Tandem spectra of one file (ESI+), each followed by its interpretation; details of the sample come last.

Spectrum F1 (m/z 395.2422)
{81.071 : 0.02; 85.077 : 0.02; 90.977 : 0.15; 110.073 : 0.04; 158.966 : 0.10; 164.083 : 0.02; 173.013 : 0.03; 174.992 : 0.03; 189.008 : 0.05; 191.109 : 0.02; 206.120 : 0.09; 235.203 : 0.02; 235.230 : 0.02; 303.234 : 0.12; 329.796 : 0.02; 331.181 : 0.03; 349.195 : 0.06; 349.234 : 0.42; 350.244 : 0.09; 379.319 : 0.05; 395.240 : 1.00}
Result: Not annotated. Eluted at 447 s.

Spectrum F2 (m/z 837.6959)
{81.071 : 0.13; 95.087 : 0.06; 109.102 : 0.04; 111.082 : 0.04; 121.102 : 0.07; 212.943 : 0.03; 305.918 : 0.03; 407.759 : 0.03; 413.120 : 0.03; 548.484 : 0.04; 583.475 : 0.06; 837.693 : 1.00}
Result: No annotation. Eluted at 447 s.

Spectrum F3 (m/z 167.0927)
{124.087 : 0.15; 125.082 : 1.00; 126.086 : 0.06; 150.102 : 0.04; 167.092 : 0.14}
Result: Composition C7H11N4O+; not identified further. Likely class: Organonitrogen compounds. Eluted at 455 s.
Assigned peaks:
  124.087 C6H10N3+
  125.082 C5H9N4+
  167.092 C7H11N4O+ precursor

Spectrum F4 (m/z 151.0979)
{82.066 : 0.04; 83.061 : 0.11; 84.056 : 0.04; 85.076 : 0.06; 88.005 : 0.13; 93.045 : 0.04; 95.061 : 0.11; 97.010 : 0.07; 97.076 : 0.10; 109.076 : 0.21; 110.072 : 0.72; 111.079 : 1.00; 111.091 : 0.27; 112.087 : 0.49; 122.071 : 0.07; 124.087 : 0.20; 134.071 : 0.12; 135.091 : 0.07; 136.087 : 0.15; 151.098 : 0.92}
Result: Composition C7H11N4+; not identified further. May be an in-source fragment. Eluted at 439 s.
Assigned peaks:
  82.066 C5H8N+
  83.061 C4H7N2+
  84.056 C3H6N3+
  85.076 C4H9N2+
  93.045 C5H5N2+
  95.061 C5H7N2+
  97.076 C5H9N2+
  109.076 C6H9N2+
  110.072 C5H8N3+
  111.091 C6H11N2+
  112.087 C5H10N3+
  122.071 C6H8N3+
  124.087 C6H10N3+
  134.071 C7H8N3+
  151.098 C7H11N4+ precursor

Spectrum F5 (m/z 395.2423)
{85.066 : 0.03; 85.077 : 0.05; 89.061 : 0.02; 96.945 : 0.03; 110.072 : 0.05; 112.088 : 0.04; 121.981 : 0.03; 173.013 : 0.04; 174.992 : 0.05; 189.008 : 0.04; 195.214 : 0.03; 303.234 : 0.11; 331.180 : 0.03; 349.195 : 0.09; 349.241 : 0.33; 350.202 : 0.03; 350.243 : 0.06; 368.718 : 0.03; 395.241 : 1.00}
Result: Not annotated. Eluted at 417 s.

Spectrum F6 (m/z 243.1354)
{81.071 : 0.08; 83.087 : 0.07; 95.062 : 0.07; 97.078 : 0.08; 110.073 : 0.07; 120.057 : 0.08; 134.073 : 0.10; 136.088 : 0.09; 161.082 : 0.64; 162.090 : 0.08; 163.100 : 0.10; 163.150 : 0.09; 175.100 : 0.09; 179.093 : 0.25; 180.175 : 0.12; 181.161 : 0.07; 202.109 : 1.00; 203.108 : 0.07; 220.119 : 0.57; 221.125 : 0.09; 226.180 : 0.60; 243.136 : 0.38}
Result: Composition C12H15N6+; not identified further. This ion alone may not settle the call. Eluted at 432 s.
Assigned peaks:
  161.082 C8H9N4+
  202.109 C10H12N5+
  243.136 C12H15N6+ precursor

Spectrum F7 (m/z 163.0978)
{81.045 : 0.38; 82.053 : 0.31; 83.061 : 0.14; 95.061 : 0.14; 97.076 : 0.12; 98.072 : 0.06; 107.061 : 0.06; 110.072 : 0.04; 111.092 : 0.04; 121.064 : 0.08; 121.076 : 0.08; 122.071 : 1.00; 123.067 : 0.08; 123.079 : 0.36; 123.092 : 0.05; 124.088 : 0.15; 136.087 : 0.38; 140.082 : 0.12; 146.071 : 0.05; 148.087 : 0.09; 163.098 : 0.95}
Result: Composition C8H11N4+; not identified further. Eluted at 423 s.
Assigned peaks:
  81.045 C4H5N2+
  83.061 C4H7N2+
  95.061 C5H7N2+
  97.076 C5H9N2+
  98.072 C4H8N3+
  107.061 C6H7N2+
  110.072 C5H8N3+
  121.076 C7H9N2+
  122.071 C6H8N3+
  123.067 C5H7N4+
  123.079 C6H9N3+•
  123.092 C7H11N2+
  124.088 C6H10N3+
  136.087 C7H10N3+
  146.071 C8H8N3+
  163.098 C8H11N4+ precursor

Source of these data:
Listed for the study as a whole: Homo sapiens, environmental samples
Acquired on: Orbitrap (Q-Exactive)
Preparation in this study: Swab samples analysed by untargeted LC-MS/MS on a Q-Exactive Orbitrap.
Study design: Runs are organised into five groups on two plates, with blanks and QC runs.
Sample: material: swab
MassIVE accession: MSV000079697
